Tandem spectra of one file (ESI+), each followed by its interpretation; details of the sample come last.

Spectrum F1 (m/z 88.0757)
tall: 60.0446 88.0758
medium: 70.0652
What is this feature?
C4H10NO+; most likely C4H9NO as [M+H]+. No structure assigned. Elutes at 159 s. CE 57.
Structure candidates for C4H9NO [M+H]+, most likely first: N-ethylacetamide, CCNC(C)=O: 49% | something else: 51%
Peak formulas, by exact mass: 60.0446 C2H6NO+ loss of C2H4 | 70.0652 C4H8N+ loss of H2O | 88.0758 C4H10NO+ precursor

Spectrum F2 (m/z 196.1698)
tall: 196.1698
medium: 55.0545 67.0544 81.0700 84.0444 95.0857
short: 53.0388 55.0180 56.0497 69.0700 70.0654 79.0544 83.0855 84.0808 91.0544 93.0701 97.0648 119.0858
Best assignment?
C12H22NO+; most likely C12H21NO as [M+H]+. No structure assigned. Elutes at 162 s. CE 57.
Structure candidates for C12H21NO [M+H]+, most likely first: 5-[(E)-oct-1-enyl]pyrrolidin-2-one, CCCCCCC=CC1CCC(=O)N1: 16% | something else: 84%
Peak formulas, by exact mass: 53.0388 C4H5+ | 55.0180 C3H3O+ | 55.0545 C4H7+ | 56.0497 C3H6N+ | 67.0544 C5H7+ | 69.0700 C5H9+ | 70.0654 C4H8N+ | 79.0544 C6H7+ | 81.0700 C6H9+ | 83.0855 C6H11+ | 84.0444 C4H6NO+ | 84.0808 C5H10N+ | 91.0544 C7H7+ | 93.0701 C7H9+ | 95.0857 C7H11+ | 97.0648 C6H9O+ loss of C6H13N | 119.0858 C9H11+ loss of C3H11NO | 196.1698 C12H22NO+ precursor

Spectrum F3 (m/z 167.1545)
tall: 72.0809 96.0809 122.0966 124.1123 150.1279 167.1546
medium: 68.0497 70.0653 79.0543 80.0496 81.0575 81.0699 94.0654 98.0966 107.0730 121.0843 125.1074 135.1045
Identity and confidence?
Composition C10H19N2+; not identified further. Likely class: Organonitrogen compounds. Elutes at 154 s. CE 57.
Peak formulas, by exact mass: 68.0497 C4H6N+ loss of C6H13N | 70.0653 C4H8N+ loss of C6H11N | 72.0809 C4H10N+ loss of C6H9N | 79.0543 C6H7+ loss of C4H12N2 | 80.0496 C5H6N+ loss of C5H13N | 81.0699 C6H9+ loss of C4H10N2 | 94.0654 C6H8N+ loss of C4H11N | 96.0809 C6H10N+ loss of C4H9N | 98.0966 C6H12N+ loss of C4H7N | 122.0966 C8H12N+ loss of C2H7N | 124.1123 C8H14N+ loss of C2H5N | 125.1074 C7H13N2+ loss of C3H6 | 135.1045 C9H13N+• | 150.1279 C10H16N+ loss of NH3 | 167.1546 C10H19N2+ precursor

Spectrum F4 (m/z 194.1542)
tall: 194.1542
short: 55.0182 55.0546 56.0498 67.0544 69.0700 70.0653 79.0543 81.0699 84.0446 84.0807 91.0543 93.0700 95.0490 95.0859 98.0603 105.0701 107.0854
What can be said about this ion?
C12H20NO+; most likely C12H19NO as [M+H]+. No structure assigned. Elutes at 165 s. CE 57.
Structure candidates for C12H19NO [M+H]+, most likely first: 1-azatricyclo[7.3.1.05,13]tridecan-2-one, O=C1CCC2CCCC3CCCN1C32: 15% | 4-methyl-9-azatricyclo[7.3.0.03,5]dodecan-8-one, CC1C2CCC(=O)N3CCCC3CC12: 6% | C=CCC1CCCC(=O)N2CCCC12: 5% | something else: 74%
Peak formulas, by exact mass: 55.0182 C3H3O+ | 55.0546 C4H7+ | 56.0498 C3H6N+ | 67.0544 C5H7+ | 69.0700 C5H9+ | 70.0653 C4H8N+ | 79.0543 C6H7+ | 81.0699 C6H9+ | 84.0446 C4H6NO+ | 84.0807 C5H10N+ | 91.0543 C7H7+ | 93.0700 C7H9+ | 95.0490 C6H7O+ loss of C6H13N | 95.0859 C7H11+ loss of C5H9NO | 98.0603 C5H8NO+ loss of C7H12 | 105.0701 C8H9+ loss of C4H11NO | 107.0854 C8H11+ loss of C4H9NO | 194.1542 C12H20NO+ precursor

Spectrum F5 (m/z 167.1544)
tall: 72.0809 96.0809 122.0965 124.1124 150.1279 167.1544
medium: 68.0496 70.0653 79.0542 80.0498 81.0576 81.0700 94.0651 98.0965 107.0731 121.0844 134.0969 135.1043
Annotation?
Composition C10H19N2+; not identified further. Likely class: Organonitrogen compounds. Elutes at 166 s. CE 57.
Peak formulas, by exact mass: 68.0496 C4H6N+ loss of C6H13N | 70.0653 C4H8N+ loss of C6H11N | 72.0809 C4H10N+ loss of C6H9N | 79.0542 C6H7+ loss of C4H12N2 | 80.0498 C5H6N+ loss of C5H13N | 81.0700 C6H9+ loss of C4H10N2 | 94.0651 C6H8N+ loss of C4H11N | 96.0809 C6H10N+ loss of C4H9N | 98.0965 C6H12N+ loss of C4H7N | 122.0965 C8H12N+ loss of C2H7N | 124.1124 C8H14N+ loss of C2H5N | 135.1043 C9H13N+• | 150.1279 C10H16N+ loss of NH3 | 167.1544 C10H19N2+ precursor

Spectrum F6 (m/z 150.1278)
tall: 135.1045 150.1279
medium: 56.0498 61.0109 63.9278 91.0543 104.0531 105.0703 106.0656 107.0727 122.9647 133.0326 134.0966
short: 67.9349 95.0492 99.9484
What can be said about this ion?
Composition C10H16N+; not identified further. Elutes at 161 s. CE 57.
Peak formulas, by exact mass: 56.0498 C3H6N+ loss of C7H10 | 91.0543 C7H7+ loss of C3H9N | 105.0703 C8H9+ loss of C2H7N | 106.0656 C7H8N+ loss of C3H8 | 107.0727 C7H9N+• | 134.0966 C9H12N+ loss of CH4 | 135.1045 C9H13N+• | 150.1279 C10H16N+ precursor

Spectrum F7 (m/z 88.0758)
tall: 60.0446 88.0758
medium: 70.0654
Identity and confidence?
C4H10NO+; most likely C4H9NO as [M+H]+. No structure assigned. Elutes at 174 s. CE 57.
Structure candidates for C4H9NO [M+H]+, most likely first: N-ethylacetamide, CCNC(C)=O: 49% | something else: 51%
Peak formulas, by exact mass: 60.0446 C2H6NO+ loss of C2H4 | 70.0654 C4H8N+ loss of H2O | 88.0758 C4H10NO+ precursor

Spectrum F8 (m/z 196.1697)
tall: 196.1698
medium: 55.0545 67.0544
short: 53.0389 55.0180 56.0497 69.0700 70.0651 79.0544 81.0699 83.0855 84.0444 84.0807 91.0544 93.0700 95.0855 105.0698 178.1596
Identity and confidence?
C12H22NO+; most likely C12H21NO as [M+H]+. No structure assigned. Elutes at 171 s. CE 57.
Structure candidates for C12H21NO [M+H]+, most likely first: 5-[(E)-oct-1-enyl]pyrrolidin-2-one, CCCCCCC=CC1CCC(=O)N1: 17% | something else: 83%
Peak formulas, by exact mass: 53.0389 C4H5+ | 55.0180 C3H3O+ | 55.0545 C4H7+ | 56.0497 C3H6N+ | 67.0544 C5H7+ | 69.0700 C5H9+ | 70.0651 C4H8N+ | 79.0544 C6H7+ | 81.0699 C6H9+ | 83.0855 C6H11+ | 84.0444 C4H6NO+ | 84.0807 C5H10N+ | 91.0544 C7H7+ | 93.0700 C7H9+ | 95.0855 C7H11+ | 105.0698 C8H9+ loss of C4H13NO | 178.1596 C12H20N+ loss of H2O | 196.1698 C12H22NO+ precursor

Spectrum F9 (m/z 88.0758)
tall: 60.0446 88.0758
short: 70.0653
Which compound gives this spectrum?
C4H10NO+; most likely C4H9NO as [M+H]+. No structure assigned. Elutes at 154 s. CE 57.
Structure candidates for C4H9NO [M+H]+, most likely first: N-ethylacetamide, CCNC(C)=O: 49% | something else: 51%
Peak formulas, by exact mass: 60.0446 C2H6NO+ loss of C2H4 | 70.0653 C4H8N+ loss of H2O | 88.0758 C4H10NO+ precursor

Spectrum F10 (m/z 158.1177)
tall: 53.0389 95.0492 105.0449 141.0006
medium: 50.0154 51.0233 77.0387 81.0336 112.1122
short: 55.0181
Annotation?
Composition C8H16NO2+; not identified further. Elutes at 168 s. CE 57.
Peak formulas, by exact mass: 51.0233 C4H3+ | 53.0389 C4H5+ | 55.0181 C3H3O+ | 77.0387 C6H5+ loss of C2H11NO2 | 81.0336 C5H5O+ loss of C3H11NO | 95.0492 C6H7O+ loss of C2H9NO | 112.1122 C7H14N+ loss of CH2O2

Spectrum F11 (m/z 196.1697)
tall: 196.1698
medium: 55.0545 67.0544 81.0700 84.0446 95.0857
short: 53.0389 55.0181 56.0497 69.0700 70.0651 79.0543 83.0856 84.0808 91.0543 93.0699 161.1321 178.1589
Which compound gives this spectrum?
C12H22NO+; most likely C12H21NO as [M+H]+. No structure assigned. Elutes at 157 s. CE 57.
Structure candidates for C12H21NO [M+H]+, most likely first: 5-[(E)-oct-1-enyl]pyrrolidin-2-one, CCCCCCC=CC1CCC(=O)N1: 17% | something else: 83%
Peak formulas, by exact mass: 53.0389 C4H5+ | 55.0181 C3H3O+ | 55.0545 C4H7+ | 56.0497 C3H6N+ | 67.0544 C5H7+ | 69.0700 C5H9+ | 70.0651 C4H8N+ | 79.0543 C6H7+ | 81.0700 C6H9+ | 83.0856 C6H11+ | 84.0446 C4H6NO+ | 84.0808 C5H10N+ | 91.0543 C7H7+ | 93.0699 C7H9+ | 95.0857 C7H11+ | 161.1321 C12H17+ loss of H2O + NH3 | 178.1589 C12H20N+ loss of H2O | 196.1698 C12H22NO+ precursor

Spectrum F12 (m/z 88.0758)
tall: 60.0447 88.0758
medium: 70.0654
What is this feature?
C4H10NO+; most likely C4H9NO as [M+H]+. No structure assigned. Elutes at 169 s. CE 57.
Structure candidates for C4H9NO [M+H]+, most likely first: N-ethylacetamide, CCNC(C)=O: 49% | something else: 51%
Peak formulas, by exact mass: 60.0447 C2H6NO+ loss of C2H4 | 70.0654 C4H8N+ loss of H2O | 88.0758 C4H10NO+ precursor

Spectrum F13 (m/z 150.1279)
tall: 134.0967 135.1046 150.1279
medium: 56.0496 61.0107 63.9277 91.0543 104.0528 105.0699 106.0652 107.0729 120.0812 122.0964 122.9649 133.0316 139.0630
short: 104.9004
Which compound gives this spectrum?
Composition C10H16N+; not identified further. Elutes at 166 s. CE 57.
Peak formulas, by exact mass: 56.0496 C3H6N+ loss of C7H10 | 91.0543 C7H7+ loss of C3H9N | 105.0699 C8H9+ loss of C2H7N | 106.0652 C7H8N+ loss of C3H8 | 107.0729 C7H9N+• | 120.0812 C8H10N+ loss of C2H6 | 122.0964 C8H12N+ loss of C2H4 | 134.0967 C9H12N+ loss of CH4 | 135.1046 C9H13N+• | 150.1279 C10H16N+ precursor

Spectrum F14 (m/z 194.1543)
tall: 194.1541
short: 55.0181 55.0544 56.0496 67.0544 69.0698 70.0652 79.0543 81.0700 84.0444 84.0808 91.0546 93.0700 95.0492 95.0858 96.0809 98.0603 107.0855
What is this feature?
C12H20NO+; most likely C12H19NO as [M+H]+. No structure assigned. Elutes at 156 s. CE 57.
Structure candidates for C12H19NO [M+H]+, most likely first: 1-azatricyclo[7.3.1.05,13]tridecan-2-one, O=C1CCC2CCCC3CCCN1C32: 15% | 4-methyl-9-azatricyclo[7.3.0.03,5]dodecan-8-one, CC1C2CCC(=O)N3CCCC3CC12: 6% | C=CCC1CCCC(=O)N2CCCC12: 5% | something else: 74%
Peak formulas, by exact mass: 55.0181 C3H3O+ | 55.0544 C4H7+ | 56.0496 C3H6N+ | 67.0544 C5H7+ | 69.0698 C5H9+ | 70.0652 C4H8N+ | 79.0543 C6H7+ | 81.0700 C6H9+ | 84.0444 C4H6NO+ | 84.0808 C5H10N+ | 91.0546 C7H7+ | 93.0700 C7H9+ | 95.0492 C6H7O+ loss of C6H13N | 95.0858 C7H11+ loss of C5H9NO | 96.0809 C6H10N+ loss of C6H10O | 98.0603 C5H8NO+ loss of C7H12 | 107.0855 C8H11+ loss of C4H9NO | 194.1541 C12H20NO+ precursor

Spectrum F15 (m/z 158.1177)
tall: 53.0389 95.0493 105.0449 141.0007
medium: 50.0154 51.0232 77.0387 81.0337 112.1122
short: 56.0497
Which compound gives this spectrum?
Composition C8H16NO2+; not identified further. Elutes at 173 s. CE 57.
Peak formulas, by exact mass: 51.0232 C4H3+ | 53.0389 C4H5+ | 56.0497 C3H6N+ | 77.0387 C6H5+ loss of C2H11NO2 | 81.0337 C5H5O+ loss of C3H11NO | 95.0493 C6H7O+ loss of C2H9NO | 112.1122 C7H14N+ loss of CH2O2

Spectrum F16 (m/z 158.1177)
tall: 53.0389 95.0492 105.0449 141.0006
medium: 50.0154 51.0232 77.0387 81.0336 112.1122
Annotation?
Composition C8H16NO2+; not identified further. Elutes at 158 s. CE 57.
Peak formulas, by exact mass: 51.0232 C4H3+ | 53.0389 C4H5+ | 77.0387 C6H5+ loss of C2H11NO2 | 81.0336 C5H5O+ loss of C3H11NO | 95.0492 C6H7O+ loss of C2H9NO | 112.1122 C7H14N+ loss of CH2O2

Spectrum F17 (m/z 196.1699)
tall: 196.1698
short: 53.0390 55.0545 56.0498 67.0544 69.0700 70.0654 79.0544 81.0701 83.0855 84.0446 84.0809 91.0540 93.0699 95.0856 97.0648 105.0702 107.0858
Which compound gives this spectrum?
C12H22NO+; most likely C12H21NO as [M+H]+. No structure assigned. Elutes at 167 s. CE 57.
Structure candidates for C12H21NO [M+H]+, most likely first: 5-[(E)-oct-1-enyl]pyrrolidin-2-one, CCCCCCC=CC1CCC(=O)N1: 16% | something else: 84%
Peak formulas, by exact mass: 53.0390 C4H5+ | 55.0545 C4H7+ | 56.0498 C3H6N+ | 67.0544 C5H7+ | 69.0700 C5H9+ | 70.0654 C4H8N+ | 79.0544 C6H7+ | 81.0701 C6H9+ | 83.0855 C6H11+ | 84.0446 C4H6NO+ | 84.0809 C5H10N+ | 91.0540 C7H7+ | 93.0699 C7H9+ | 95.0856 C7H11+ | 97.0648 C6H9O+ loss of C6H13N | 105.0702 C8H9+ loss of C4H13NO | 107.0858 C8H11+ loss of C4H11NO | 196.1698 C12H22NO+ precursor

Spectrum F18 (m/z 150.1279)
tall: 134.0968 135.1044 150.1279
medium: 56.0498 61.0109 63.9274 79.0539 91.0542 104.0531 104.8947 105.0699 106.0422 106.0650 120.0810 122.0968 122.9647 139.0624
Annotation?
Composition C10H16N+; not identified further. Elutes at 171 s. CE 57.
Peak formulas, by exact mass: 56.0498 C3H6N+ loss of C7H10 | 79.0539 C6H7+ loss of C4H9N | 91.0542 C7H7+ loss of C3H9N | 105.0699 C8H9+ loss of C2H7N | 106.0650 C7H8N+ loss of C3H8 | 120.0810 C8H10N+ loss of C2H6 | 122.0968 C8H12N+ loss of C2H4 | 134.0968 C9H12N+ loss of CH4 | 135.1044 C9H13N+• | 150.1279 C10H16N+ precursor

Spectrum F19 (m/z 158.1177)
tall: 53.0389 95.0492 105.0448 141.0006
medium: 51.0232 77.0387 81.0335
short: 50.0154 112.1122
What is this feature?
Composition C8H16NO2+; not identified further. Elutes at 163 s. CE 57.
Peak formulas, by exact mass: 51.0232 C4H3+ | 53.0389 C4H5+ | 77.0387 C6H5+ loss of C2H11NO2 | 81.0335 C5H5O+ loss of C3H11NO | 95.0492 C6H7O+ loss of C2H9NO | 112.1122 C7H14N+ loss of CH2O2

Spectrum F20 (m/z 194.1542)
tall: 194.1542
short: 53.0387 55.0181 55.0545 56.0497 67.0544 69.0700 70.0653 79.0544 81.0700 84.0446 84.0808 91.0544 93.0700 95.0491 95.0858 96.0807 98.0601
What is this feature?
C12H20NO+; most likely C12H19NO as [M+H]+. No structure assigned. Elutes at 160 s. CE 57.
Structure candidates for C12H19NO [M+H]+, most likely first: 1-azatricyclo[7.3.1.05,13]tridecan-2-one, O=C1CCC2CCCC3CCCN1C32: 15% | 4-methyl-9-azatricyclo[7.3.0.03,5]dodecan-8-one, CC1C2CCC(=O)N3CCCC3CC12: 6% | C=CCC1CCCC(=O)N2CCCC12: 5% | something else: 74%
Peak formulas, by exact mass: 53.0387 C4H5+ | 55.0181 C3H3O+ | 55.0545 C4H7+ | 56.0497 C3H6N+ | 67.0544 C5H7+ | 69.0700 C5H9+ | 70.0653 C4H8N+ | 79.0544 C6H7+ | 81.0700 C6H9+ | 84.0446 C4H6NO+ | 84.0808 C5H10N+ | 91.0544 C7H7+ | 93.0700 C7H9+ | 95.0491 C6H7O+ loss of C6H13N | 95.0858 C7H11+ loss of C5H9NO | 96.0807 C6H10N+ loss of C6H10O | 98.0601 C5H8NO+ loss of C7H12 | 194.1542 C12H20NO+ precursor

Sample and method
Species named by the depositors: Eggerthella lenta
Instrument: Thermo Q Exactive HF hybrid Orbitrap
Sample: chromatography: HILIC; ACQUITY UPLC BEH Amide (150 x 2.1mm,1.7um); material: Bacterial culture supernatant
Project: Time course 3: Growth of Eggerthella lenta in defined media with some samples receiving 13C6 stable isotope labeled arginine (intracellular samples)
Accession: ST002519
